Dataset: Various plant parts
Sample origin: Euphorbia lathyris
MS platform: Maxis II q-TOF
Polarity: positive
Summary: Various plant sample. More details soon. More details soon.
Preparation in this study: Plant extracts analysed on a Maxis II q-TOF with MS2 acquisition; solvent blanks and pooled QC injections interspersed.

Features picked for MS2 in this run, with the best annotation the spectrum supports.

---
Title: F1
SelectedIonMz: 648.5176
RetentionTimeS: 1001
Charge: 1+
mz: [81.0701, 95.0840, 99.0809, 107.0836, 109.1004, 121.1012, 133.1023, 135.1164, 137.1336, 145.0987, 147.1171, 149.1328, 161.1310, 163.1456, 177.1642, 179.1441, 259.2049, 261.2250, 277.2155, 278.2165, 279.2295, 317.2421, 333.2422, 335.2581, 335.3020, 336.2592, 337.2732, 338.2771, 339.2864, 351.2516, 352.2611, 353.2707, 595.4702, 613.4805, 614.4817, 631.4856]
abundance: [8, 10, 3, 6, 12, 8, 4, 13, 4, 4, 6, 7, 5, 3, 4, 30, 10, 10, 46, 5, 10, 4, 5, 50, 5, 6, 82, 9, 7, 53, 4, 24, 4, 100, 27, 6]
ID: Ion formula C39H70NO6+; adduct and structure open. (p = 0.96).
Peaks: 631.4856 C39H67O6+ (loss of NH3) | 613.4805 C39H65O5+ (loss of H2O + NH3) | 353.2707 C24H35NO+• | 351.2516 C21H35O4+ | 339.2864 C21H39O3+ | 337.2732 C21H37O3+ | 333.2422 C21H33O3+ | 279.2295 C18H31O2+ | 277.2155 C18H29O2+ | 259.2049 C18H27O+ | 135.1164 C10H15+ | 109.1004 C8H13+ | 95.0840 C7H11+ | 81.0701 C6H9+

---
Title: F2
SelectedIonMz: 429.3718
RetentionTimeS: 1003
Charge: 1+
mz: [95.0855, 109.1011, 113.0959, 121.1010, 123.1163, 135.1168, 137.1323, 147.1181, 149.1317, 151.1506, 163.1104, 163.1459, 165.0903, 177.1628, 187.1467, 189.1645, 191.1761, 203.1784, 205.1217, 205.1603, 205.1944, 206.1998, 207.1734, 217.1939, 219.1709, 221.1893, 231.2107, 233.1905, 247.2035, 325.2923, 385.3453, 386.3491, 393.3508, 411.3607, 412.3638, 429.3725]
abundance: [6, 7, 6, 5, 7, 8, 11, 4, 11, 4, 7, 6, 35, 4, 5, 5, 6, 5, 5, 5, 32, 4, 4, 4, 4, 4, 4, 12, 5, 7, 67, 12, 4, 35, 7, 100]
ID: Ion formula C29H49O2+; adduct and structure open. (p = 1.00).
Peaks: 429.3725 C29H49O2+ (precursor) | 411.3607 C29H47O+ (loss of H2O) | 393.3508 C29H45+ (loss of 2 H2O) | 385.3453 C27H45O+ (loss of C2H4O) | 247.2035 C17H27O+ (loss of C12H22O) | 231.2107 C17H27+ (loss of C12H22O2) | 221.1893 C15H25O+ | 217.1939 C16H25+ | 207.1734 C14H23O+ | 205.1944 C15H25+ | 205.1217 C13H17O2+ | 203.1784 C15H23+ | 187.1467 C14H19+ | 177.1628 C13H21+ | 165.0903 C10H13O2+ | 163.1104 C11H15O+ | 137.1323 C10H17+ | 135.1168 C10H15+ | 123.1163 C9H15+ | 113.0959 C7H13O+ | 109.1011 C8H13+ | 95.0855 C7H11+

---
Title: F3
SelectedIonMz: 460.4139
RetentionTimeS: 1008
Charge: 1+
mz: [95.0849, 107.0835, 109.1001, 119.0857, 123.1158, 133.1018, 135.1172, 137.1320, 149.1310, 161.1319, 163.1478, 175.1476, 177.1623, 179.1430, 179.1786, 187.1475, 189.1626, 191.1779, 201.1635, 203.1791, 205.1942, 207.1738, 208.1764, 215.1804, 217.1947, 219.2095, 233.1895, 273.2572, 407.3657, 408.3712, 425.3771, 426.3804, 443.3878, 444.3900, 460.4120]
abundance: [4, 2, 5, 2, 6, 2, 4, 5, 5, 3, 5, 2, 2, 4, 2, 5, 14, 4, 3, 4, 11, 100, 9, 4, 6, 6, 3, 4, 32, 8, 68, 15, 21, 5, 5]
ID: Ion formula C30H54NO2+; adduct and structure open. (p = 0.99).
Peaks: 460.4120 C30H54NO2+ (precursor) | 443.3878 C30H51O2+ (loss of NH3) | 425.3771 C30H49O+ (loss of H2O + NH3) | 407.3657 C30H47+ (loss of 2 H2O + NH3) | 273.2572 C20H33+ (loss of C10H21NO2) | 219.2095 C16H27+ | 217.1947 C16H25+ | 207.1738 C14H23O+ | 205.1942 C15H25+ | 203.1791 C15H23+ | 189.1626 C14H21+ | 187.1475 C14H19+ | 163.1478 C12H19+ | 137.1320 C10H17+ | 123.1158 C9H15+ | 109.1001 C8H13+

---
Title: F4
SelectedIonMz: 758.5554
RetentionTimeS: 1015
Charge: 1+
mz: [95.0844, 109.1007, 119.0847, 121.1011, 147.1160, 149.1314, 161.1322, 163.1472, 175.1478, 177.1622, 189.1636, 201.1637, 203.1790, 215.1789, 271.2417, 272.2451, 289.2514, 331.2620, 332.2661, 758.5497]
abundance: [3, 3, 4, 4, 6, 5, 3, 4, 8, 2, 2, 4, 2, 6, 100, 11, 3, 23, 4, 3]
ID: C45H76NO8+; most likely C45H72O8 as [M+NH4]+. No structure assigned. Likely class: Prenol lipids. (p = 0.98).
Peaks: 758.5497 C45H76NO8+ (precursor) | 331.2620 C22H35O2+ | 271.2417 C20H31+ | 215.1789 C16H23+ | 175.1478 C13H19+ | 163.1472 C12H19+ | 147.1160 C11H15+

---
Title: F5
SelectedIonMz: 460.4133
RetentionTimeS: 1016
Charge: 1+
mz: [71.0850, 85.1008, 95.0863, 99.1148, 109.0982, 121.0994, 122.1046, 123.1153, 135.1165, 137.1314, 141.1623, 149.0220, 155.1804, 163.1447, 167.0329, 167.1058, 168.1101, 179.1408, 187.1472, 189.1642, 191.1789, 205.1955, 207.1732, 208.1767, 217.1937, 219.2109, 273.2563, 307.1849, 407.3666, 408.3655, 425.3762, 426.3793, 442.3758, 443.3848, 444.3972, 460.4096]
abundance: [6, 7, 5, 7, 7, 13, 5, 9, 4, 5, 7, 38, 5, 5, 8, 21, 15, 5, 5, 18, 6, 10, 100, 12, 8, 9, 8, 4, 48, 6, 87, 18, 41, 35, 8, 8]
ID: C30H54NO2+; most likely C30H50O2 as [M+NH4]+. No structure assigned. (p = 0.94).
Peaks: 460.4096 C30H54NO2+ (precursor) | 443.3848 C30H51O2+ (loss of NH3) | 442.3758 C30H50O2+• | 425.3762 C30H49O+ (loss of H2O + NH3) | 407.3666 C30H47+ (loss of 2 H2O + NH3) | 273.2563 C20H33+ (loss of C10H21NO2) | 219.2109 C16H27+ | 217.1937 C16H25+ | 207.1732 C14H23O+ | 191.1789 C14H23+ | 187.1472 C14H19+ | 179.1408 C12H19O+ | 167.1058 C10H15O2+ | 141.1623 C10H21+ | 137.1314 C10H17+ | 135.1165 C10H15+ | 123.1153 C9H15+ | 85.1008 C6H13+ | 71.0850 C5H11+

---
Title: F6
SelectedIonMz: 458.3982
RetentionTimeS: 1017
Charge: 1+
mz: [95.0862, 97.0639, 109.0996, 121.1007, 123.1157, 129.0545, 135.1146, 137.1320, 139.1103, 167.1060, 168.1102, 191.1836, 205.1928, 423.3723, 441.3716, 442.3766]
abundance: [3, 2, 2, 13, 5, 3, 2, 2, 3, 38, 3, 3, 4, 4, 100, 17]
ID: Ion formula C30H52NO2+; adduct and structure open. (p = 1.00).
Peaks: 441.3716 C30H49O2+ (loss of NH3) | 205.1928 C15H25+ | 167.1060 C10H15O2+ | 123.1157 C9H15+

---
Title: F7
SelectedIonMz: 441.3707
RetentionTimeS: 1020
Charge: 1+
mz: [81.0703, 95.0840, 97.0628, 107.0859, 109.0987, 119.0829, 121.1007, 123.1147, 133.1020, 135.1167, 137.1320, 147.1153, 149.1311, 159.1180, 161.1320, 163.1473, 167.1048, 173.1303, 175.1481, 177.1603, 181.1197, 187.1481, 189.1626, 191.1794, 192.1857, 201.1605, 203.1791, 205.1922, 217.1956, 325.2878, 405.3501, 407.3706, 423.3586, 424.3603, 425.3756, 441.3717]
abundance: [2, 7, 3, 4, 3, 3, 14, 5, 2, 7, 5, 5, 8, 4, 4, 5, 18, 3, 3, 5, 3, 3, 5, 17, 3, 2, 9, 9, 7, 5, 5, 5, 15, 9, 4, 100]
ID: Ion formula C30H49O2+; adduct and structure open. Likely class: Prenol lipids. (p = 1.00) Possibly an in-source product of F6.
Peaks: 441.3717 C30H49O2+ (precursor) | 423.3586 C30H47O+ (loss of H2O) | 405.3501 C30H45+ (loss of 2 H2O) | 325.2878 C24H37+ (loss of C6H12O2) | 203.1791 C15H23+ | 191.1794 C14H23+ | 189.1626 C14H21+ | 187.1481 C14H19+ | 175.1481 C13H19+ | 167.1048 C10H15O2+ | 163.1473 C12H19+ | 147.1153 C11H15+ | 137.1320 C10H17+ | 135.1167 C10H15+ | 107.0859 C8H11+ | 95.0840 C7H11+ | 81.0703 C6H9+

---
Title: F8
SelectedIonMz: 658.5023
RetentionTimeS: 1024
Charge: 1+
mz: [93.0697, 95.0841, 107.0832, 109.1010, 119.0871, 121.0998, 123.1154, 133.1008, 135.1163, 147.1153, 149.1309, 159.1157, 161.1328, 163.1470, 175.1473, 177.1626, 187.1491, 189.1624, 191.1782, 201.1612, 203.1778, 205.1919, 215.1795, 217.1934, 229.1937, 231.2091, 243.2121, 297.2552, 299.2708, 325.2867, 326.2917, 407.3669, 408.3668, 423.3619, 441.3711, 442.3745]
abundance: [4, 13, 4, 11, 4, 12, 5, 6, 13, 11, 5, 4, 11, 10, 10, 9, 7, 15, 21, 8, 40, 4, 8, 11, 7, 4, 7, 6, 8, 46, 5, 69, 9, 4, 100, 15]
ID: C40H68NO6+; most likely C40H64O6 as [M+NH4]+. No structure assigned. (p = 0.95).
Peaks: 441.3711 C30H49O2+ | 423.3619 C30H47O+ | 407.3669 C30H47+ | 325.2867 C24H37+ | 299.2708 C22H35+ | 297.2552 C22H33+ | 229.1937 C17H25+ | 217.1934 C16H25+ | 215.1795 C16H23+ | 203.1778 C15H23+ | 191.1782 C14H23+ | 189.1624 C14H21+ | 177.1626 C13H21+ | 175.1473 C13H19+ | 163.1470 C12H19+ | 159.1157 C12H15+ | 147.1153 C11H15+ | 135.1163 C10H15+ | 123.1154 C9H15+ | 109.1010 C8H13+ | 95.0841 C7H11+ | 93.0697 C7H9+

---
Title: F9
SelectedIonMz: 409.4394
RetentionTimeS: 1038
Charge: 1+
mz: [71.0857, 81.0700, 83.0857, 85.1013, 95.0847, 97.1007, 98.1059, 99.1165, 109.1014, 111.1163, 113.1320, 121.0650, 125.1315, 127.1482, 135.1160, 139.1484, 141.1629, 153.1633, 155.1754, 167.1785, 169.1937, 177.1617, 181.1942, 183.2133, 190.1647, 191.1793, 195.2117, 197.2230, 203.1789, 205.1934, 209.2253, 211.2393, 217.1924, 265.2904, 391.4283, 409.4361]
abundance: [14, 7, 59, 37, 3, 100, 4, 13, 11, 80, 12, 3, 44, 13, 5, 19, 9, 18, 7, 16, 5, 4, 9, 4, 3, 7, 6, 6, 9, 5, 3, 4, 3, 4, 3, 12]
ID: Ion formula C28H57O+; adduct and structure open. (p = 0.96).
Peaks: 409.4361 C28H57O+ (precursor) | 181.1942 C13H25+ | 169.1937 C12H25+ | 167.1785 C12H23+ | 153.1633 C11H21+ | 141.1629 C10H21+ | 127.1482 C9H19+ | 125.1315 C9H17+ | 113.1320 C8H17+ | 111.1163 C8H15+ | 109.1014 C8H13+ | 99.1165 C7H15+ | 97.1007 C7H13+ | 85.1013 C6H13+ | 83.0857 C6H11+ | 81.0700 C6H9+ | 71.0857 C5H11+

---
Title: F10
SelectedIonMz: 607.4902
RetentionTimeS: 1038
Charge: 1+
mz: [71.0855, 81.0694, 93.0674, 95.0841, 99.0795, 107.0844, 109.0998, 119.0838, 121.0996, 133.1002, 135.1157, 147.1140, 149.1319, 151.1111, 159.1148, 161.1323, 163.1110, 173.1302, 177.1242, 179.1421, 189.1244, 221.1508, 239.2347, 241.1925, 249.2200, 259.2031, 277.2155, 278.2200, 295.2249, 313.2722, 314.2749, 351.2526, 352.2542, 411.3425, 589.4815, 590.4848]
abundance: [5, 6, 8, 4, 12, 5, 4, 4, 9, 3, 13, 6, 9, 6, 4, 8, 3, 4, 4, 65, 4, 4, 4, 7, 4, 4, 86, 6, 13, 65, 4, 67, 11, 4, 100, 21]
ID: Tentative composition C37H67O6+.
Peaks: 589.4815 C37H65O5+ (loss of H2O) | 411.3425 C25H47O4+ (loss of C12H20O2) | 351.2526 C21H35O4+ | 313.2722 C19H37O3+ | 295.2249 C18H31O3+ | 277.2155 C18H29O2+ | 241.1925 C18H25+ | 179.1421 C12H19O+ | 151.1111 C10H15O+ | 135.1157 C10H15+ | 119.0838 C9H11+ | 109.0998 C8H13+ | 107.0844 C8H11+ | 99.0795 C6H11O+ | 95.0841 C7H11+ | 81.0694 C6H9+ | 71.0855 C5H11+

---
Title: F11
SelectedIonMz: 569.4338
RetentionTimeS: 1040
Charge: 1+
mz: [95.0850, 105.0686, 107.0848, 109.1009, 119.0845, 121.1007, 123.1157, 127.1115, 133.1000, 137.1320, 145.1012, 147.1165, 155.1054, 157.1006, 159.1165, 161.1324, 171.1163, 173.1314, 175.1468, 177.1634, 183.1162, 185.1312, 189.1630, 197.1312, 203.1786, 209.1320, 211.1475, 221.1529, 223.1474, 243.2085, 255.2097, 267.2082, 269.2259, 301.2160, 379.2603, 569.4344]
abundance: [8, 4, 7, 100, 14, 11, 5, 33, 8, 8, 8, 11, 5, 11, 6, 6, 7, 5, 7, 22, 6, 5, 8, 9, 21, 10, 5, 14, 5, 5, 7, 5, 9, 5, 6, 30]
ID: C40H57O2+; most likely C40H56O2 as [M+H]+. No structure assigned. Likely class: Prenol lipids. (p = 0.90).
Structure candidates for C40H56O2 [M+H]+, most likely first: Zeaxanthin, CC(C=CC=C(C)C=CC1=C(C)CC(O)CC1(C)C)=CC=CC=C(C)C=CC=C(C)C=CC1=C(C)CC(O)CC1(C)C, p=0.30 | CC(C=CC=C(C)C=CC1=C(C)CCCC1(C)C)=CC=CC=C(C)C=CC=C(C)C1=CC2C(C)(C)CC(O)CC2(C)O1, p=0.05 | Cryptocapsin, CC(C=CC=C(C)C=CC(=O)C1(C)CC(O)CC1(C)C)=CC=CC=C(C)C=CC=C(C)C=CC1=C(C)CCCC1(C)C, p=0.04 | not listed, p=0.61
Peaks: 569.4344 C40H57O2+ (precursor) | 379.2603 C26H35O2+ (loss of C14H22) | 301.2160 C20H29O2+ | 269.2259 C20H29+ | 267.2082 C20H27+ | 255.2097 C19H27+ | 243.2085 C18H27+ | 223.1474 C17H19+ | 221.1529 C14H21O2+ | 211.1475 C16H19+ | 209.1320 C16H17+ | 203.1786 C15H23+ | 197.1312 C15H17+ | 189.1630 C14H21+ | 185.1312 C14H17+ | 183.1162 C14H15+ | 177.1634 C13H21+ | 175.1468 C13H19+ | 173.1314 C13H17+ | 171.1163 C13H15+ | 159.1165 C12H15+ | 157.1006 C12H13+ | 155.1054 C9H15O2+ | 147.1165 C11H15+ | 145.1012 C11H13+ | 137.1320 C10H17+ | 127.1115 C8H15O+ | 123.1157 C9H15+ | 119.0845 C9H11+ | 109.1009 C8H13+ | 107.0848 C8H11+ | 105.0686 C8H9+ | 95.0850 C7H11+

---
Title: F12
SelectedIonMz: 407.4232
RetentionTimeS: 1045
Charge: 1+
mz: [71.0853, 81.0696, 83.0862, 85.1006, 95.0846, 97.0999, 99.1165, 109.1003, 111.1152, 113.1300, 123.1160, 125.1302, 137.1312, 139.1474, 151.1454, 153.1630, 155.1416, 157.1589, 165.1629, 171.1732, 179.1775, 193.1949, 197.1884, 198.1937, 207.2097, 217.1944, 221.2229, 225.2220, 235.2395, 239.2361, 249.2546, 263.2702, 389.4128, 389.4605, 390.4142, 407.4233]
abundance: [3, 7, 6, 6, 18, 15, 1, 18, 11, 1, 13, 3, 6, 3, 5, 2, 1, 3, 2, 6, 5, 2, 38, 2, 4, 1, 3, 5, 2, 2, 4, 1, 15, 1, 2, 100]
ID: Tentative composition C28H55O+. (p = 0.79).
Peaks: 407.4233 C28H55O+ (precursor) | 389.4128 C28H53+ (loss of H2O) | 249.2546 C18H33+ (loss of C10H22O) | 239.2361 C16H31O+ (loss of C12H24) | 235.2395 C17H31+ (loss of C11H24O) | 207.2097 C15H27+ | 197.1884 C13H25O+ | 193.1949 C14H25+ | 179.1775 C13H23+ | 171.1732 C11H23O+ | 165.1629 C12H21+ | 153.1630 C11H21+ | 139.1474 C10H19+ | 137.1312 C10H17+ | 123.1160 C9H15+ | 111.1152 C8H15+ | 109.1003 C8H13+ | 97.0999 C7H13+ | 95.0846 C7H11+ | 85.1006 C6H13+ | 81.0696 C6H9+ | 71.0853 C5H11+

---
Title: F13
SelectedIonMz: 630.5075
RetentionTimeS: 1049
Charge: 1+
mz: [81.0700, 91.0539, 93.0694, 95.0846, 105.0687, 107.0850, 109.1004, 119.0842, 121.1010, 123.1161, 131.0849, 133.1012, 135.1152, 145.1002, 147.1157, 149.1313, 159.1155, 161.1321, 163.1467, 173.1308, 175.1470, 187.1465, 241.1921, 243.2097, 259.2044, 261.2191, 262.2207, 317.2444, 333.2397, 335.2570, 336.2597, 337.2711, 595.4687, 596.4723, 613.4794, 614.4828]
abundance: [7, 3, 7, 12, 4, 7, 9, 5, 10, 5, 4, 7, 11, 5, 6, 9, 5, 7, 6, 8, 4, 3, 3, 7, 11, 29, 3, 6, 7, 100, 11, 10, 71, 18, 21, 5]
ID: diacylglycerol; DG 18:3_18:3; C39H64O5; [M+NH4]+.
Peaks: 613.4794 C39H65O5+ (loss of NH3) | 595.4687 C39H63O4+ (loss of H2O + NH3) | 337.2711 C21H37O3+ | 335.2570 C21H35O3+ | 333.2397 C21H33O3+ | 317.2444 C21H33O2+ | 261.2191 C18H29O+ | 259.2044 C18H27O+ | 243.2097 C18H27+ | 173.1308 C13H17+ | 163.1467 C12H19+ | 159.1155 C12H15+ | 147.1157 C11H15+ | 145.1002 C11H13+ | 135.1152 C10H15+ | 123.1161 C9H15+ | 119.0842 C9H11+ | 109.1004 C8H13+ | 107.0850 C8H11+ | 95.0846 C7H11+ | 93.0694 C7H9+ | 81.0700 C6H9+

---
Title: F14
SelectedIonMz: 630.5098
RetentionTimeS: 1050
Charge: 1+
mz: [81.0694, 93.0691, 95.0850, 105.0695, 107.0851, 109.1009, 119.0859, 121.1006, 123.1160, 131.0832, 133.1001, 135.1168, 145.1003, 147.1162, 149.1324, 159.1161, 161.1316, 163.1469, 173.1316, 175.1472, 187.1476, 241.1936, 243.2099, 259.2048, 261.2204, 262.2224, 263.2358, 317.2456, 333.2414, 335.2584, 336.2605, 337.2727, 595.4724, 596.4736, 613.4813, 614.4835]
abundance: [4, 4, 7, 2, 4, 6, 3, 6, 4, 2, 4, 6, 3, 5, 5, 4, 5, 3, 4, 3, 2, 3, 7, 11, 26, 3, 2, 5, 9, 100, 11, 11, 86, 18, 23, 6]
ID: Ion formula C39H68NO5+; adduct and structure open. Likely class: Glycerolipids. (p = 0.98).
Peaks: 613.4813 C39H65O5+ (loss of NH3) | 595.4724 C39H63O4+ (loss of H2O + NH3) | 337.2727 C21H37O3+ | 333.2414 C21H33O3+ | 317.2456 C21H33O2+ | 261.2204 C18H29O+ | 259.2048 C18H27O+ | 243.2099 C18H27+ | 173.1316 C13H17+ | 159.1161 C12H15+ | 147.1162 C11H15+ | 135.1168 C10H15+ | 109.1009 C8H13+ | 95.0850 C7H11+ | 81.0694 C6H9+

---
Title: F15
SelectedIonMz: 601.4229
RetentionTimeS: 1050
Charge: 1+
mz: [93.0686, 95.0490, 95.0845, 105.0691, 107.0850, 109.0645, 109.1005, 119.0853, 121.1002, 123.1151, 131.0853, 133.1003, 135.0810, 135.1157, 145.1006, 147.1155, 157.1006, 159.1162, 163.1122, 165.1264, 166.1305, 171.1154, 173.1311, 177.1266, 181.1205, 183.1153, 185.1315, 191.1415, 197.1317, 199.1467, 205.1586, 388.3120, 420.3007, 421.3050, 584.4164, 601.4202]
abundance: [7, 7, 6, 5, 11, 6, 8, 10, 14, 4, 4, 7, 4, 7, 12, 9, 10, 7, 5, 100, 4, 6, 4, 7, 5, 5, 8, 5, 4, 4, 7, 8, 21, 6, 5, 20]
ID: Ion formula C40H57O4+; adduct and structure open. (p = 1.00).
Peaks: 601.4202 C40H57O4+ (precursor) | 420.3007 C29H40O2+• | 205.1586 C14H21O+ | 199.1467 C15H19+ | 191.1415 C13H19O+ | 185.1315 C14H17+ | 183.1153 C14H15+ | 181.1205 C11H17O2+ | 177.1266 C12H17O+ | 171.1154 C13H15+ | 165.1264 C11H17O+ | 159.1162 C12H15+ | 157.1006 C12H13+ | 147.1155 C11H15+ | 145.1006 C11H13+ | 135.1157 C10H15+ | 123.1151 C9H15+ | 119.0853 C9H11+ | 109.1005 C8H13+ | 109.0645 C7H9O+ | 107.0850 C8H11+ | 105.0691 C8H9+ | 95.0845 C7H11+ | 95.0490 C6H7O+ | 93.0686 C7H9+

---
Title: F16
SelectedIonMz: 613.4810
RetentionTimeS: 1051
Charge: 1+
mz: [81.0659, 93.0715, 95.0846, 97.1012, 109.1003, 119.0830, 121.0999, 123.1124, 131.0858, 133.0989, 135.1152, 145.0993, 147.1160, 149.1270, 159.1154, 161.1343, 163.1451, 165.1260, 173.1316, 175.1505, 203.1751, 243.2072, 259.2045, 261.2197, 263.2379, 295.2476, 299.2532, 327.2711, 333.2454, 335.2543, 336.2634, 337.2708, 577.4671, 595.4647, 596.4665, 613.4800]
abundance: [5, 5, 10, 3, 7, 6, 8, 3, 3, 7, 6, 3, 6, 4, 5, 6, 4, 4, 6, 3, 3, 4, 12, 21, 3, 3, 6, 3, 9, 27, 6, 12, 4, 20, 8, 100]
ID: C39H65O5+; most likely C39H64O5 as [M+H]+. No structure assigned. Likely class: Glycerolipids. (p = 0.95).
Peaks: 613.4800 C39H65O5+ (precursor) | 595.4647 C39H63O4+ (loss of H2O) | 337.2708 C21H37O3+ | 336.2634 C21H36O3+• | 335.2543 C21H35O3+ | 261.2197 C18H29O+ | 259.2045 C18H27O+ | 173.1316 C13H17+ | 165.1260 C11H17O+ | 159.1154 C12H15+ | 147.1160 C11H15+ | 145.0993 C11H13+ | 135.1152 C10H15+ | 131.0858 C10H11+ | 109.1003 C8H13+ | 97.1012 C7H13+ | 95.0846 C7H11+

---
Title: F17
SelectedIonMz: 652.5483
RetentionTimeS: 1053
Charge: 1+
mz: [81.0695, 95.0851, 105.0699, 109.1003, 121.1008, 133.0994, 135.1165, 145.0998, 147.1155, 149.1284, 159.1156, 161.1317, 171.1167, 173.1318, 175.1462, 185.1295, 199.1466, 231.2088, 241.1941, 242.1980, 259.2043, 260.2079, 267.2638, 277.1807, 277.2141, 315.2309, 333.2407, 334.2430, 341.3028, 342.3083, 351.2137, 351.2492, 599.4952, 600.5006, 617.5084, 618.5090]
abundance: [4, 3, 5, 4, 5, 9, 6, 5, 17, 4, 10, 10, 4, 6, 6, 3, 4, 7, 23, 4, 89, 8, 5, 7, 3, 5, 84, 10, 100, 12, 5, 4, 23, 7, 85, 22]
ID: Tentative composition C39H74NO6+.
Peaks: 617.5084 C39H69O5+ (loss of H2O + NH3) | 351.2137 C20H31O5+ | 341.3028 C21H41O3+ | 333.2407 C21H33O3+ | 315.2309 C21H31O2+ | 259.2043 C18H27O+ | 241.1941 C18H25+ | 231.2088 C17H27+ | 175.1462 C13H19+ | 173.1318 C13H17+ | 171.1167 C13H15+ | 159.1156 C12H15+ | 147.1155 C11H15+ | 145.0998 C11H13+ | 135.1165 C10H15+ | 109.1003 C8H13+ | 105.0699 C8H9+

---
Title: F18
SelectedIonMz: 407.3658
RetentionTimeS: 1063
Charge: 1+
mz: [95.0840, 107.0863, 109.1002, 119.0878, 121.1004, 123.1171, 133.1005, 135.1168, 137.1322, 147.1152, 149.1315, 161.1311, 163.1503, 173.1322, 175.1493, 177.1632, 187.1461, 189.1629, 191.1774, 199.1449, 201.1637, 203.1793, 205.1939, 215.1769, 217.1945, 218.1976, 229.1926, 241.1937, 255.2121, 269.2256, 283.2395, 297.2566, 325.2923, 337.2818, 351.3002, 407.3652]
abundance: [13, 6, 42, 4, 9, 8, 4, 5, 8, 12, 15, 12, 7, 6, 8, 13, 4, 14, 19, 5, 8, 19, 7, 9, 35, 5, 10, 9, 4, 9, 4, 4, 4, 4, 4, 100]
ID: Ion formula C30H47+; adduct and structure open. (p = 0.96).
Structure candidates for C30H50O2 [M+H-2H2O]+, most likely first: Betulin, C=C(C)C1CCC2(CO)CCC3(C)C(CCC4C5(C)CCC(O)C(C)(C)C5CCC43C)C12, p=0.13 | not listed, p=0.87
Peaks: 407.3652 C30H47+ (precursor) | 297.2566 C22H33+ (loss of C8H14) | 283.2395 C21H31+ (loss of C9H16) | 269.2256 C20H29+ (loss of C10H18) | 241.1937 C18H25+ (loss of C12H22) | 229.1926 C17H25+ (loss of C13H22) | 217.1945 C16H25+ (loss of C14H22) | 215.1769 C16H23+ (loss of C14H24) | 205.1939 C15H25+ | 203.1793 C15H23+ | 201.1637 C15H21+ | 191.1774 C14H23+ | 189.1629 C14H21+ | 187.1461 C14H19+ | 177.1632 C13H21+ | 173.1322 C13H17+ | 147.1152 C11H15+ | 137.1322 C10H17+ | 135.1168 C10H15+ | 123.1171 C9H15+ | 109.1002 C8H13+ | 95.0840 C7H11+
